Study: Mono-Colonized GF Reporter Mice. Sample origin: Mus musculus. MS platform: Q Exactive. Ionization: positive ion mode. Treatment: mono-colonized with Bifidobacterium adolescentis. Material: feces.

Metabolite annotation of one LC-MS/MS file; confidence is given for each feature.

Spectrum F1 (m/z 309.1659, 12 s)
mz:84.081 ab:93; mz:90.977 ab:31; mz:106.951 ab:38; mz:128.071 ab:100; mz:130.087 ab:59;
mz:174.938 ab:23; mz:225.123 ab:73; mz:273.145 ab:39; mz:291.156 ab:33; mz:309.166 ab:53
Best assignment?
Level 3: C12H24N2O7 | [M+H]+ | fructosyl-lysine or isomer | NC(CCCCNCC(=O)C(O)C(O)C(O)CO)C(=O)O.
Peak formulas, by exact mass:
- 309.166 precursor
- 291.156 C12H23N2O6+ (H2O lost)
- 273.145 C12H21N2O5+ (2 H2O lost)
- 225.123 C11H17N2O3+ (CH8O4 lost)
- 130.087 C6H12NO2+
- 128.071 C6H10NO2+
- 84.081 C5H10N+

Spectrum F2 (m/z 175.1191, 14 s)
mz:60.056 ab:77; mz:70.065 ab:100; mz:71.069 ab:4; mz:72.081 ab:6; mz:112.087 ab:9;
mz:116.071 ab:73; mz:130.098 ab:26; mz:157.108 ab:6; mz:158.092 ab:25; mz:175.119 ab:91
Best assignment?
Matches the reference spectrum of Arginine. Formula C6H14N4O2, ion [M+H]+, structure N=C(N)NCCCC(N)C(=O)O. Class: Carboxylic acids and derivatives.
Peak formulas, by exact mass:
- 175.119 precursor
- 158.092 C6H12N3O2+ (NH3 lost)
- 157.108 C6H13N4O+ (H2O lost)
- 130.098 C5H12N3O+ (CH3NO lost)
- 116.071 C5H10NO2+ from *CCCC(N)C(=O)O
- 112.087 C5H10N3+ (CH5NO2 lost)
- 72.081 C4H10N+
- 70.065 C4H8N+

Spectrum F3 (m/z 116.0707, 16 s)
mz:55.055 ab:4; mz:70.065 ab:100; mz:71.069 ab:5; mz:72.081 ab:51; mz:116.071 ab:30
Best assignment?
C5H10NO2+; most likely C5H9NO2 as [M+H]+. No structure assigned. Likely class: Carboxylic acids and derivatives.
Chance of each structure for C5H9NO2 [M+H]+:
- Proline, O=C(O)C1CCCN1 (33%)
- 2-imino-3-methylbutanoic acid, CC(C)C(=N)C(=O)O (4%)
- 2-(prop-1-enylamino)acetic acid, CC=CNCC(=O)O (3%)
- other (60%)
Peak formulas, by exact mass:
- 116.071 precursor
- 72.081 C4H10N+ (CO2 lost)
- 70.065 C4H8N+ (CH2O2 lost)

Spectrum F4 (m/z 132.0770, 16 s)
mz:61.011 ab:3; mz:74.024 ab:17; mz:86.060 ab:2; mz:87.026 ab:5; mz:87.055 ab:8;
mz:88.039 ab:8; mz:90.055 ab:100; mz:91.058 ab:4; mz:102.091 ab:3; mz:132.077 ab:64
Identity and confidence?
Composition C4H10N3O2+; not identified further. Likely class: Carboxylic acids and derivatives.
Peak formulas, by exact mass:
- 132.077 precursor
- 90.055 C3H8NO2+ (CH2N2 lost)
- 88.039 C3H6NO2+ (CH4N2 lost)
- 87.055 C3H7N2O+ (CH3NO lost)
- 74.024 C2H4NO2+ (C2H6N2 lost)

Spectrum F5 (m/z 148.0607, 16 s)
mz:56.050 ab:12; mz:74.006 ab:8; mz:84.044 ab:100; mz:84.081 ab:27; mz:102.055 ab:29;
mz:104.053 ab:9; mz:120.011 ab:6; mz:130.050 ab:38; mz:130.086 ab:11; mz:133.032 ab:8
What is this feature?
C5H9NO4, seen as [M+H]+; assigned to glutamic acid, NC(CCC(=O)O)C(=O)O. Likely class: Carboxylic acids and derivatives.
Chance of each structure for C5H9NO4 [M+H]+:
- glutamic acid, NC(CCC(=O)O)C(=O)O (99%)
- other (1%)
Peak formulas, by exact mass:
- 130.050 C5H8NO3+ (H2O lost)
- 102.055 C4H8NO2+ (CH2O2 lost)
- 84.044 C4H6NO+ (CH2O2 + H2O lost)
- 56.050 C3H6N+ (C2H4O4 lost)

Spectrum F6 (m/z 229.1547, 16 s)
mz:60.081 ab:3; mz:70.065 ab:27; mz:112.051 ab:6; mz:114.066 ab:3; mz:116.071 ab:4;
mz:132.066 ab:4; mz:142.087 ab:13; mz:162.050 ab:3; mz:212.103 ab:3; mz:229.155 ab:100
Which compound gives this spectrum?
Composition C11H21N2O3+; not identified further.
Chance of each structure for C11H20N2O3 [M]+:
- Tmap, CC(C(=O)N1CCCC1C(=O)[O-])[N+](C)(C)C (11%)
- other (89%)
Peak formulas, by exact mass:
- 229.155 precursor
- 142.087 C7H12NO2+ (C4H9NO lost)
- 132.066 C5H10NO3+ (C6H11N lost)
- 116.071 C5H10NO2+
- 70.065 C4H8N+
- 60.081 C3H10N+

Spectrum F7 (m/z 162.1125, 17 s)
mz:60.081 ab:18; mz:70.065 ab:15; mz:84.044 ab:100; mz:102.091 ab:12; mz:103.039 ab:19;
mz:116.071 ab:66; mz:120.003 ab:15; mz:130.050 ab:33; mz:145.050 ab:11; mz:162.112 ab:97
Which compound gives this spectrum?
Composition C7H16NO3+; not identified further.
Peak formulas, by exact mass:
- 162.112 precursor
- 116.071 C5H10NO2+ (C2H6O lost)
- 103.039 C4H7O3+ (C3H9N lost)
- 102.091 C5H12NO+ (C2H4O2 lost)
- 84.044 C4H6NO+ (C3H10O2 lost)
- 70.065 C4H8N+ (C3H8O3 lost)
- 60.081 C3H10N+

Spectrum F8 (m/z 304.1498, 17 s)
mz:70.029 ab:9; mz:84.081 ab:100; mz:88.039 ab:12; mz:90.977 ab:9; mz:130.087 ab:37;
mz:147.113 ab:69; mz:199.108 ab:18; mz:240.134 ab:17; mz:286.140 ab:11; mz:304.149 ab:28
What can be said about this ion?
C12H22N3O6+; most likely C12H21N3O6 as [M+H]+. No structure assigned. Likely class: Carboxylic acids and derivatives.
Peak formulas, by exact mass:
- 304.149 precursor
- 286.140 C12H20N3O5+ (H2O lost)
- 240.134 C11H18N3O3+ (CH2O2 + H2O lost)
- 199.108 C9H15N2O3+
- 147.113 C6H15N2O2+
- 130.087 C6H12NO2+
- 88.039 C3H6NO2+
- 84.081 C5H10N+
- 70.029 C3H4NO+

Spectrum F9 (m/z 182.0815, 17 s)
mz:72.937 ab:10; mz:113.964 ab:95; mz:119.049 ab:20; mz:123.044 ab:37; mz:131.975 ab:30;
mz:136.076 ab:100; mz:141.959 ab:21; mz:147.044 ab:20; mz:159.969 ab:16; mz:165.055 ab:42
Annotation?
C9H11NO3, seen as [M+H]+; assigned to Tyrosine, NC(Cc1ccc(O)cc1)C(=O)O. Likely class: Carboxylic acids and derivatives.
Chance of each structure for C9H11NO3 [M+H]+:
- Tyrosine, NC(Cc1ccc(O)cc1)C(=O)O (94%)
- other (6%)
Peak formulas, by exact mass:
- 165.055 C9H9O3+ (NH3 lost)
- 147.044 C9H7O2+ (H2O + NH3 lost)
- 136.076 C8H10NO+ tyrosine immonium
- 123.044 C7H7O2+ (C2H5NO lost)
- 119.049 C8H7O+ (CH5NO2 lost)

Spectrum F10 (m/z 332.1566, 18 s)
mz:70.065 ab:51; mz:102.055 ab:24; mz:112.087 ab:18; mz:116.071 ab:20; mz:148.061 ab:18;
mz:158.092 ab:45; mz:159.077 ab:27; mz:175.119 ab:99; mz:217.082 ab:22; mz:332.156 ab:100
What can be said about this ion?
C12H22N5O6+; most likely C12H21N5O6 as [M+H]+. No structure assigned.
Peak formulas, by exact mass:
- 332.156 precursor
- 217.082 C8H13N2O5+
- 175.119 C6H15N4O2+
- 159.077 C6H11N2O3+
- 158.092 C6H12N3O2+
- 148.061 C5H10NO4+
- 116.071 C5H10NO2+
- 112.087 C5H10N3+
- 102.055 C4H8NO2+
- 70.065 C4H8N+

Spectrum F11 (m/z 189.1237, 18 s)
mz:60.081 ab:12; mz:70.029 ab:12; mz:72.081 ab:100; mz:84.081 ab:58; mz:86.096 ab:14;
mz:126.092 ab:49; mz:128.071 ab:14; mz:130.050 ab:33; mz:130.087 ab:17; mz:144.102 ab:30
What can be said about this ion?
C8H17N2O3+; most likely C8H16N2O3 as [M+H]+. No structure assigned. Likely class: Carboxylic acids and derivatives.
Chance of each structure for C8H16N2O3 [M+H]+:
- N-alpha-acetyllysine, CC(=O)NC(CCCCN)C(=O)O (9%)
- CC(C)NC(=O)CCC(N)C(=O)O (3%)
- other (88%)
Peak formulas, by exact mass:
- 144.102 C7H14NO2+ (CH3NO lost)
- 130.087 C6H12NO2+ (C2H5NO lost)
- 130.050 C5H8NO3+ (C3H9N lost)
- 128.071 C6H10NO2+ (C2H7NO lost)
- 126.092 C7H12NO+ (CH5NO2 lost)
- 86.096 C5H12N+
- 84.081 C5H10N+
- 72.081 C4H10N+
- 70.029 C3H4NO+
- 60.081 C3H10N+

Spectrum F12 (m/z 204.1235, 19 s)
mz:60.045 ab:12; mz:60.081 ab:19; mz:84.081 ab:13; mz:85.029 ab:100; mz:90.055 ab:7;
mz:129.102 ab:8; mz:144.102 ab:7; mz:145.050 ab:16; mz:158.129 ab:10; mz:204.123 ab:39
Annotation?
Composition C9H18NO4+; not identified further.
Chance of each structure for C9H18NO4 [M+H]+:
- Acetylcarnitine, CC(=O)OC(CC(=O)O)C[N+](C)(C)C (30%)
- other (70%)
Peak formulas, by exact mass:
- 204.123 precursor
- 145.050 C6H9O4+ (C3H9N lost)
- 144.102 C7H14NO2+ (C2H4O2 lost)
- 90.055 C3H8NO2+
- 85.029 C4H5O2+
- 84.081 C5H10N+
- 60.081 C3H10N+
- 60.045 C2H6NO+

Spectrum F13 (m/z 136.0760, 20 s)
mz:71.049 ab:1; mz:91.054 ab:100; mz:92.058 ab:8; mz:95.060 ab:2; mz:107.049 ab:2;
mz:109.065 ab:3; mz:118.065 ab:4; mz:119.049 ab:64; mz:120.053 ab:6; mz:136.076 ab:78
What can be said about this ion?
Composition C8H10NO+; not identified further. May be an in-source fragment.
Peak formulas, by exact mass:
- 136.076 precursor
- 119.049 C8H7O+ (NH3 lost)
- 118.065 C8H8N+ (H2O lost)
- 91.054 C7H7+ (CH3NO lost)

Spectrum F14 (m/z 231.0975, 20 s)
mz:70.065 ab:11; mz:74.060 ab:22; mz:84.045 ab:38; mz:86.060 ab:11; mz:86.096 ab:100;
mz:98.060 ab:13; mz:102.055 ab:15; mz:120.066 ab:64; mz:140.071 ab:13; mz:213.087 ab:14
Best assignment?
C9H15N2O5+; most likely C9H14N2O5 as [M+H]+. No structure assigned. Likely class: Carboxylic acids and derivatives.
Chance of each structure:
- CC(O)C(NC(=O)C1CCC(=O)N1)C(=O)O as [M+H]+ (45%)
- Glu-Thr, CC(O)C(NC(=O)C(N)CCC(=O)O)C(=O)O as [M+H-H2O]+ (10%)
- other (45%)
Peak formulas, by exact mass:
- 213.087 C9H13N2O4+ (H2O lost)
- 140.071 C7H10NO2+ (C2H5NO3 lost)
- 120.066 C4H10NO3+
- 102.055 C4H8NO2+
- 98.060 C5H8NO+
- 86.096 C5H12N+
- 86.060 C4H8NO+
- 84.045 C4H6NO+
- 74.060 C3H8NO+
- 70.065 C4H8N+

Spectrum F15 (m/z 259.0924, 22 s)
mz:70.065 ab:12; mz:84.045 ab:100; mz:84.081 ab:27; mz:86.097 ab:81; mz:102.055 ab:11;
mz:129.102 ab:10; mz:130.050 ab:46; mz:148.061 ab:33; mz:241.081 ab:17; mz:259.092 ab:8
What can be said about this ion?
Composition C10H15N2O6+; not identified further. Likely class: Carboxylic acids and derivatives.
Chance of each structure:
- PyroGlu-Glu, O=C(O)CCC(NC(=O)C1CCC(=O)N1)C(=O)O as [M+H]+ (16%)
- Glu-glu, NC(CCC(=O)O)C(=O)NC(CCC(=O)O)C(=O)O as [M+H-H2O]+ (5%)
- other (79%)
Peak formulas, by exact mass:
- 259.092 precursor
- 241.081 C10H13N2O5+ (H2O lost)
- 148.061 C5H10NO4+
- 130.050 C5H8NO3+
- 129.102 C6H13N2O+
- 102.055 C4H8NO2+
- 86.097 C5H12N+
- 84.081 C5H10N+
- 84.045 C4H6NO+
- 70.065 C4H8N+

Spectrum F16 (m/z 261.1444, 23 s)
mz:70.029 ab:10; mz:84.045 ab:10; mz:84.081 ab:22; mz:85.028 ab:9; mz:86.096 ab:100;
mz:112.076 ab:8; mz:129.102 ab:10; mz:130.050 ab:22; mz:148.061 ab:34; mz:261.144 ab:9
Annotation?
Tentative: Leu-Glu (C11H20N2O5, [M+H]+), CC(C)CC(N)C(=O)NC(CCC(=O)O)C(=O)O, or a close isomer. Class: Carboxylic acids and derivatives.
Peak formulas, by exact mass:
- 261.144 precursor
- 148.061 C5H10NO4+
- 130.050 C5H8NO3+
- 129.102 C6H13N2O+
- 86.096 C5H12N+
- 85.028 C4H5O2+
- 84.081 C5H10N+
- 84.045 C4H6NO+

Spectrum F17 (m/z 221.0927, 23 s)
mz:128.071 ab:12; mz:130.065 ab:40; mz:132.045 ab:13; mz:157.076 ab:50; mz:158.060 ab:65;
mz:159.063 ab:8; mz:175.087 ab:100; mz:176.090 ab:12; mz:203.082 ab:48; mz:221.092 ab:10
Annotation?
C11H13N2O3+; most likely C11H12N2O3 as [M+H]+. No structure assigned.
Chance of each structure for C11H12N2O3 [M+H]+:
- Oxindolylalanine, NC(CC1C(=O)Nc2ccccc21)C(=O)O (38%)
- 2-amino-3-(3-hydroxyindol-3-yl)propanoic acid, NC(CC1(O)C=Nc2ccccc21)C(=O)O (6%)
- O=CC1CC2(O)c3ccccc3NC2(O)N1 (4%)
- other (52%)
Peak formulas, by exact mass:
- 221.092 precursor
- 203.082 C11H11N2O2+ (H2O lost)
- 175.087 C10H11N2O+ (CH2O2 lost)
- 158.060 C10H8NO+ (CH5NO2 lost)
- 157.076 C10H9N2+ (CH2O2 + H2O lost)
- 132.045 C8H6NO+ (C3H7NO2 lost)
- 130.065 C9H8N+ (C2H5NO3 lost)
- 128.071 C6H10NO2+ (C5H3NO lost)

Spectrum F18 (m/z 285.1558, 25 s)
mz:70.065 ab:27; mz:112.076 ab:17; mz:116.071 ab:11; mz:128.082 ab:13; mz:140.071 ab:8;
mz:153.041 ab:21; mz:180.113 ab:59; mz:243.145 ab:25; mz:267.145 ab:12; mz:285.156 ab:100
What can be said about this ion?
C12H21N4O4+; most likely C12H20N4O4 as [M+H]+. No structure assigned. Likely class: Carboxylic acids and derivatives.
Peak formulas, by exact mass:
- 285.156 precursor
- 267.145 C12H19N4O3+ (H2O lost)
- 243.145 C10H19N4O3+ (C2H2O lost)
- 180.113 C9H14N3O+
- 153.041 C5H5N4O2+
- 140.071 C7H10NO2+
- 128.082 C5H10N3O+
- 116.071 C5H10NO2+
- 112.076 C6H10NO+
- 70.065 C4H8N+

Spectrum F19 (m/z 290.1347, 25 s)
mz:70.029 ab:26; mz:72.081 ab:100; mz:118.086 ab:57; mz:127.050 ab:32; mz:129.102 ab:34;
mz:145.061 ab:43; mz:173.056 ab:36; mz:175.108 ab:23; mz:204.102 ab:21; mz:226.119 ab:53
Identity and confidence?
C11H20N3O6+; most likely C11H19N3O6 as [M+H]+. No structure assigned.
Chance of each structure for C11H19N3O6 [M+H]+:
- Asp-Gly-Val, CC(C)C(NC(=O)CNC(=O)C(N)CC(=O)O)C(=O)O (14%)
- CC(C)C(NC(=O)CNC(=O)CC(N)C(=O)O)C(=O)O (in silico) (4%)
- other (82%)
Peak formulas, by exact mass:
- 226.119 C10H16N3O3+ (CH2O2 + H2O lost)
- 175.108 C7H15N2O3+
- 173.056 C6H9N2O4+
- 145.061 C5H9N2O3+
- 129.102 C6H13N2O+
- 127.050 C5H7N2O2+
- 118.086 C5H12NO2+
- 72.081 C4H10N+
- 70.029 C3H4NO+

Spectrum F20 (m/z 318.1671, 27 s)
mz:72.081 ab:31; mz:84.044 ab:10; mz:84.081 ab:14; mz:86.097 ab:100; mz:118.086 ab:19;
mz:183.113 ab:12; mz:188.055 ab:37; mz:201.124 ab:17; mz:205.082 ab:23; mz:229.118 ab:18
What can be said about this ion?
C13H24N3O6+; most likely C13H23N3O6 as [M+H]+. No structure assigned.
Peak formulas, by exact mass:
- 229.118 C10H17N2O4+ (C3H7NO2 lost)
- 205.082 C7H13N2O5+
- 201.124 C9H17N2O3+
- 188.055 C7H10NO5+
- 183.113 C9H15N2O2+
- 118.086 C5H12NO2+
- 86.097 C5H12N+
- 84.081 C5H10N+
- 84.044 C4H6NO+
- 72.081 C4H10N+

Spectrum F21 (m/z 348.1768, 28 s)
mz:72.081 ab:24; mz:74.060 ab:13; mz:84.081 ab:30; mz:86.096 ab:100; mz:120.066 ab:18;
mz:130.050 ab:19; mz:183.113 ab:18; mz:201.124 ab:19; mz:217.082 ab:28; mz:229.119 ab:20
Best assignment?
C14H26N3O7+; most likely C14H25N3O7 as [M+H]+. No structure assigned.
Chance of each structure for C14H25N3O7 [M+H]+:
- Leu-Asp-Thr, CC(C)CC(N)C(=O)NC(CC(=O)O)C(=O)NC(C(=O)O)C(C)O (19%)
- Ile-Asp-Thr, CCC(C)C(N)C(=O)NC(CC(=O)O)C(=O)NC(C(=O)O)C(C)O (7%)
- other (74%)
Peak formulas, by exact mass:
- 229.119 C10H17N2O4+
- 217.082 C8H13N2O5+
- 201.124 C9H17N2O3+
- 183.113 C9H15N2O2+
- 130.050 C5H8NO3+
- 120.066 C4H10NO3+
- 86.096 C5H12N+
- 84.081 C5H10N+
- 74.060 C3H8NO+
- 72.081 C4H10N+

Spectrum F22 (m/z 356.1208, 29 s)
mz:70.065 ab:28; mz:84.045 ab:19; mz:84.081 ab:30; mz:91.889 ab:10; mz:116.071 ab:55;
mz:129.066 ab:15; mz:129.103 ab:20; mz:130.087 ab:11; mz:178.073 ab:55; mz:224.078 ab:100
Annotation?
C13H18N5O7+; most likely C13H17N5O7 as [M+H]+. No structure assigned. Likely class: Purine nucleosides.
Chance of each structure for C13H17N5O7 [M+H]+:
- CC(Nc1nc(O)c2ncn(C3OC(CO)C(O)C3O)c2n1)C(=O)O (39%)
- CC(C(=O)O)C12N=CN(C3OC(CO)C(O)C3O)C1=NC(=N)NC2=O (4%)
- other (57%)
Peak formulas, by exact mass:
- 224.078 C8H10N5O3+
- 178.073 C7H8N5O+
- 130.087 C6H12NO2+
- 129.103 C6H13N2O+
- 129.066 C5H9N2O2+
- 116.071 C5H10NO2+
- 84.081 C5H10N+
- 84.045 C4H6NO+
- 70.065 C4H8N+

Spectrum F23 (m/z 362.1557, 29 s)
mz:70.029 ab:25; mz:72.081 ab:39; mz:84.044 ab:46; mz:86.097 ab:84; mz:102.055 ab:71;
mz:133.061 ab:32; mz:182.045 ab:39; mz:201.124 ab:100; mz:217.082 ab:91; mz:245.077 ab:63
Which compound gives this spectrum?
C14H24N3O8+; most likely C14H23N3O8 as [M+H]+. No structure assigned.
Chance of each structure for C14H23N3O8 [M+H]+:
- Asp-Glu-Val, CC(C)C(NC(=O)C(CCC(=O)O)NC(=O)C(N)CC(=O)O)C(=O)O (45%)
- other (55%)
Peak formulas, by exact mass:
- 245.077 C9H13N2O6+
- 217.082 C8H13N2O5+
- 201.124 C9H17N2O3+
- 182.045 C8H8NO4+
- 133.061 C4H9N2O3+
- 102.055 C4H8NO2+
- 86.097 C5H12N+
- 84.044 C4H6NO+
- 72.081 C4H10N+
- 70.029 C3H4NO+

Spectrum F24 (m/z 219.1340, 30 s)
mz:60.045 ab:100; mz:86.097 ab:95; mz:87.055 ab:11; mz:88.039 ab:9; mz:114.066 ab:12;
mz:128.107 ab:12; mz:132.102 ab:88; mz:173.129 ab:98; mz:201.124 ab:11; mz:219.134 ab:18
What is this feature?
Putatively Serylleucine (C9H18N2O4, [M+H]+): CC(C)CC(NC(=O)C(N)CO)C(=O)O Ambiguous: Ser-Ile (CCC(C)C(NC(=O)C(N)CO)C(=O)O) fits too.
Peak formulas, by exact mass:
- 219.134 precursor
- 201.124 C9H17N2O3+ (H2O lost)
- 173.129 C8H17N2O2+ (CH2O2 lost)
- 132.102 C6H14NO2+ (C3H5NO2 lost)
- 128.107 C7H14NO+ (C2H5NO3 lost)
- 87.055 C3H7N2O+
- 86.097 C5H12N+
- 60.045 C2H6NO+

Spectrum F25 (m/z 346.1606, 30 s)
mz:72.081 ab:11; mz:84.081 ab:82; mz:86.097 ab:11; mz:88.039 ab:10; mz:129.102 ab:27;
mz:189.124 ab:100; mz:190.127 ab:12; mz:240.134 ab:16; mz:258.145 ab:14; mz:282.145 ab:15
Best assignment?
C14H24N3O7+; most likely C14H23N3O7 as [M+H]+. No structure assigned.
Chance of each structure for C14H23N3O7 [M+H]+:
- CC(=O)NCCCCC(NC(=O)C(CC(=O)O)NC(C)=O)C(=O)O (in silico) (15%)
- other (85%)
Peak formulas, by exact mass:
- 282.145 C13H20N3O4+ (CH2O2 + H2O lost)
- 258.145 C11H20N3O4+ (C3H4O3 lost)
- 240.134 C11H18N3O3+
- 189.124 C8H17N2O3+
- 129.102 C6H13N2O+
- 88.039 C3H6NO2+
- 86.097 C5H12N+
- 84.081 C5H10N+
- 72.081 C4H10N+

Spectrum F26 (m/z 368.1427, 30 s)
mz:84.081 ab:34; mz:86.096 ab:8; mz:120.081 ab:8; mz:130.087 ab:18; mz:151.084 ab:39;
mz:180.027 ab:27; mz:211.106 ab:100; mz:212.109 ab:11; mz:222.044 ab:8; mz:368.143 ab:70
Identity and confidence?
C14H23N3NaO7+; most likely C14H23N3O7 as [M+Na]+. No structure assigned.
Peak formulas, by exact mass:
- 368.143 precursor
- 211.106 C8H16N2NaO3+
- 180.027 C6H7NNaO4+
- 151.084 C6H12N2NaO+
- 130.087 C6H12NO2+
- 120.081 C8H10N+
- 86.096 C5H12N+
- 84.081 C5H10N+

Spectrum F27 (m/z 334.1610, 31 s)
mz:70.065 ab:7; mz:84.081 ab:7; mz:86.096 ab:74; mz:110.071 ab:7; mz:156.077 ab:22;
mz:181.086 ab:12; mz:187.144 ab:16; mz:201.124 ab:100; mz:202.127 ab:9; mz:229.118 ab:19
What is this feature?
C13H24N3O7+; most likely C13H23N3O7 as [M+H]+. No structure assigned.
Peak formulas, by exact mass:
- 229.118 C10H17N2O4+
- 201.124 C9H17N2O3+
- 187.144 C9H19N2O2+
- 181.086 C10H13O3+
- 156.077 C6H10N3O2+
- 110.071 C5H8N3+
- 86.096 C5H12N+
- 84.081 C5H10N+
- 70.065 C4H8N+

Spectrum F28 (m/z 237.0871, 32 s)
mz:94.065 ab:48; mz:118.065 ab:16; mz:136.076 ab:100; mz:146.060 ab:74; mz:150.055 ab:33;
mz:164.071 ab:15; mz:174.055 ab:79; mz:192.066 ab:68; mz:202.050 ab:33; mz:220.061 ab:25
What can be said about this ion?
Formylkynurenine, C11H12N2O4, [M+H]+, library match (level 2). SMILES NC(CC(=O)c1ccccc1NC=O)C(=O)O.
Peak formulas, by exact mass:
- 220.061 C11H10NO4+ (NH3 lost)
- 202.050 C11H8NO3+ (H2O + NH3 lost)
- 192.066 C10H10NO3+ (CH3NO lost)
- 174.055 C10H8NO2+ (CH5NO2 lost)
- 164.071 C9H10NO2+ from *CC(=O)c1ccccc1NC=O
- 150.055 C8H8NO2+ from *C(=O)c1ccccc1NC=O
- 146.060 C9H8NO+ (C2H5NO3 lost)
- 136.076 C8H10NO+
- 118.065 C8H8N+
- 94.065 C6H8N+

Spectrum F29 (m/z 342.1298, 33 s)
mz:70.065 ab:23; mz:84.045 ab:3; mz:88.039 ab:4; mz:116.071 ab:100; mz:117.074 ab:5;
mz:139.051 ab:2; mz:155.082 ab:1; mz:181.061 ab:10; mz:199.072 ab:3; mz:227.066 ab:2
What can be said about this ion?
C14H20N3O7+; most likely C14H19N3O7 as [M+H]+. No structure assigned.
Chance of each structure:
- O=C(O)CC(NC(=O)C1CCC(=O)N1)C(=O)N1CCCC1C(=O)O as [M+H]+ (in silico) (21%)
- Glu-Asp-Pro, NC(CCC(=O)O)C(=O)NC(CC(=O)O)C(=O)N1CCCC1C(=O)O as [M+H-H2O]+ (3%)
- other (76%)
Peak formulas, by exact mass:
- 181.061 C8H9N2O3+
- 116.071 C5H10NO2+
- 88.039 C3H6NO2+
- 70.065 C4H8N+

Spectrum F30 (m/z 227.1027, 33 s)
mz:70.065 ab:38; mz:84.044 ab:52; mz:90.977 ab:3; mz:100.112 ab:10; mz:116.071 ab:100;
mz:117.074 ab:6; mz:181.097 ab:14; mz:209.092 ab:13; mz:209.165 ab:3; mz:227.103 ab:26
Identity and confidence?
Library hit: PyroGlu-Pro; C10H14N2O4; [M+H]+; O=C1CCC(C(=O)N2CCCC2C(=O)O)N1.
Peak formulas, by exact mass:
- 227.103 precursor
- 209.092 C10H13N2O3+ (H2O lost)
- 181.097 C9H13N2O2+ (CH2O2 lost)
- 116.071 C5H10NO2+
- 84.044 C4H6NO+ from *C1CCC(=O)N1
- 70.065 C4H8N+ pyrrolinium (proline/pyrrolidine immonium)

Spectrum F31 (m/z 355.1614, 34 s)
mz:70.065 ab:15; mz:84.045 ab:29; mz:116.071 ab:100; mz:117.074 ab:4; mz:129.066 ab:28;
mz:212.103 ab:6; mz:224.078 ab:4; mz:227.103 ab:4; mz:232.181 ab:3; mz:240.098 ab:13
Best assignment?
C15H23N4O6+; most likely C15H22N4O6 as [M+H]+. No structure assigned. Likely class: Polypeptides.
Chance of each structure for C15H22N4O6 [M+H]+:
- NC(=O)CCC(NC(=O)C1CCC(=O)N1)C(=O)N1CCCC1C(=O)O (in silico) (22%)
- other (78%)
Peak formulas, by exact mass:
- 240.098 C10H14N3O4+
- 227.103 C10H15N2O4+
- 212.103 C9H14N3O3+
- 129.066 C5H9N2O2+
- 116.071 C5H10NO2+
- 84.045 C4H6NO+
- 70.065 C4H8N+

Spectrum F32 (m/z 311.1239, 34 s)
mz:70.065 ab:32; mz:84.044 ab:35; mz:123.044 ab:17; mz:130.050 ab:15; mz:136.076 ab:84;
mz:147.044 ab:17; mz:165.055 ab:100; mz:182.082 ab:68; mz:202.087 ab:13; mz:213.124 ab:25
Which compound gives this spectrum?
Tentative: Glutamyltyrosine (C14H18N2O6, [M+H]+), O=C(O)C(Cc1ccc(O)cc1)N=C(O)CCC(N)C(=O)O, or a close isomer.
Peak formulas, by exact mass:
- 202.087 C12H12NO2+
- 182.082 C9H12NO3+
- 165.055 C9H9O3+
- 147.044 C9H7O2+
- 136.076 C8H10NO+
- 130.050 C5H8NO3+
- 123.044 C7H7O2+
- 84.044 C4H6NO+

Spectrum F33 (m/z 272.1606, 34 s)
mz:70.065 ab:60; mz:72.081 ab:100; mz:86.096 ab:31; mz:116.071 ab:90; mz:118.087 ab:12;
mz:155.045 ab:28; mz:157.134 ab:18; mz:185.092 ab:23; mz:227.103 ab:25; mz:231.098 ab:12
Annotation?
C12H22N3O4+; most likely C12H21N3O4 as [M+H]+. No structure assigned.
Peak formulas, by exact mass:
- 227.103 C10H15N2O4+ (C2H7N lost)
- 185.092 C8H13N2O3+ (C4H9NO lost)
- 157.134 C8H17N2O+
- 155.045 C6H7N2O3+
- 118.087 C5H12NO2+
- 116.071 C5H10NO2+
- 86.096 C5H12N+
- 72.081 C4H10N+
- 70.065 C4H8N+

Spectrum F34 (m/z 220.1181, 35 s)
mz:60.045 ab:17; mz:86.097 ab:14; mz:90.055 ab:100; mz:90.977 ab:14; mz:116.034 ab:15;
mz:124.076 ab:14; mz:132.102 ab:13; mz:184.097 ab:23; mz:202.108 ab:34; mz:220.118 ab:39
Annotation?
Tentative: pantothenic acid (C9H17NO5, [M+H]+), CC(C)(CO)C(O)C(=O)NCCC(=O)O, or a close isomer.
Peak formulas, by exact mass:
- 220.118 precursor
- 202.108 C9H16NO4+ (H2O lost)
- 184.097 C9H14NO3+ (2 H2O lost)
- 124.076 C7H10NO+ (C2H8O4 lost)
- 116.034 C4H6NO3+
- 90.055 C3H8NO2+
- 86.097 C5H12N+

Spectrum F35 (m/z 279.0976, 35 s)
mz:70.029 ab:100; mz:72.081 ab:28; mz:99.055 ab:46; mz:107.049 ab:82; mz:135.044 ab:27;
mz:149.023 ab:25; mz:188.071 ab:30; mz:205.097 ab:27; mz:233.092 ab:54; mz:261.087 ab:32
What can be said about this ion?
C13H15N2O5+; most likely C13H14N2O5 as [M+H]+. No structure assigned. Likely class: Carboxylic acids and derivatives.
Chance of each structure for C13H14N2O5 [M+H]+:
- O=C(O)CC1NC(=O)C(Cc2ccc(O)cc2)NC1=O (in silico) (13%)
- other (87%)
Peak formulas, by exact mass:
- 261.087 C13H13N2O4+ (H2O lost)
- 233.092 C12H13N2O3+ (CH2O2 lost)
- 205.097 C11H13N2O2+ (C2H2O3 lost)
- 188.071 C11H10NO2+ (C2H5NO3 lost)
- 149.023 C8H5O3+
- 135.044 C8H7O2+
- 107.049 C7H7O+
- 99.055 C4H7N2O+
- 72.081 C4H10N+
- 70.029 C3H4NO+

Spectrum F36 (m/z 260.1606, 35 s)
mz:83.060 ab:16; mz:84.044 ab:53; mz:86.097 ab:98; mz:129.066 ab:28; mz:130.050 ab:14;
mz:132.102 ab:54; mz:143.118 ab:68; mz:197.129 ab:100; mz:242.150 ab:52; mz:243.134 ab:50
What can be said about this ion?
C11H22N3O4+; most likely C11H21N3O4 as [M+H]+. No structure assigned. Likely class: Carboxylic acids and derivatives.
Chance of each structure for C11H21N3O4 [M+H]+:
- Gln-Ile, CCC(C)C(NC(=O)C(N)CCC(N)=O)C(=O)O (13%)
- Gln-Leu, CC(C)CC(NC(=O)C(N)CCC(N)=O)C(=O)O (4%)
- other (83%)
Peak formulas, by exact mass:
- 243.134 C11H19N2O4+ (NH3 lost)
- 242.150 C11H20N3O3+ (H2O lost)
- 197.129 C10H17N2O2+ (CH5NO2 lost)
- 143.118 C7H15N2O+
- 132.102 C6H14NO2+
- 130.050 C5H8NO3+
- 129.066 C5H9N2O2+
- 86.097 C5H12N+
- 84.044 C4H6NO+
- 83.060 C4H7N2+

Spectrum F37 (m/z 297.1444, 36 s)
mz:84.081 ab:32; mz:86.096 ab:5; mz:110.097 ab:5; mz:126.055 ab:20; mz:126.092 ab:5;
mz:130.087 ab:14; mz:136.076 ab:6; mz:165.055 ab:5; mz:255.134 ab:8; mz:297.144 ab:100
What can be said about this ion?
C14H21N2O5+; most likely C14H20N2O5 as [M+H]+. No structure assigned. Likely class: Carboxylic acids and derivatives.
Chance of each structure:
- CC(=O)NC(CCCCn1cc(O)c(=O)cc1C)C(=O)O as [M+H]+ (in silico) (7%)
- CC(=O)NC(CCCC[n+]1cc(O)cc(CO)c1)C(=O)O as [M]+ (4%)
- CC(=O)NC(CCCCn1ccc(=O)c(O)c1C)C(=O)O as [M+H]+ (in silico) (4%)
- other (85%)
Peak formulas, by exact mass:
- 297.144 precursor
- 255.134 C12H19N2O4+ (C2H2O lost)
- 165.055 C9H9O3+
- 136.076 C8H10NO+
- 130.087 C6H12NO2+
- 126.092 C7H12NO+
- 126.055 C6H8NO2+
- 110.097 C7H12N+
- 86.096 C5H12N+
- 84.081 C5H10N+

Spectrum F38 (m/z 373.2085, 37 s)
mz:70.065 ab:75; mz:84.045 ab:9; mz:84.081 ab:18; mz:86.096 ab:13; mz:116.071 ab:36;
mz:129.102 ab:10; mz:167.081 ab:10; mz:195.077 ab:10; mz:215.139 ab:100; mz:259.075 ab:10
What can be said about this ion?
C16H29N4O6+; most likely C16H28N4O6 as [M+H]+. No structure assigned.
Peak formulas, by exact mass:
- 215.139 C10H19N2O3+
- 195.077 C9H11N2O3+
- 167.081 C8H11N2O2+
- 129.102 C6H13N2O+
- 116.071 C5H10NO2+
- 86.096 C5H12N+
- 84.081 C5H10N+
- 84.045 C4H6NO+
- 70.065 C4H8N+
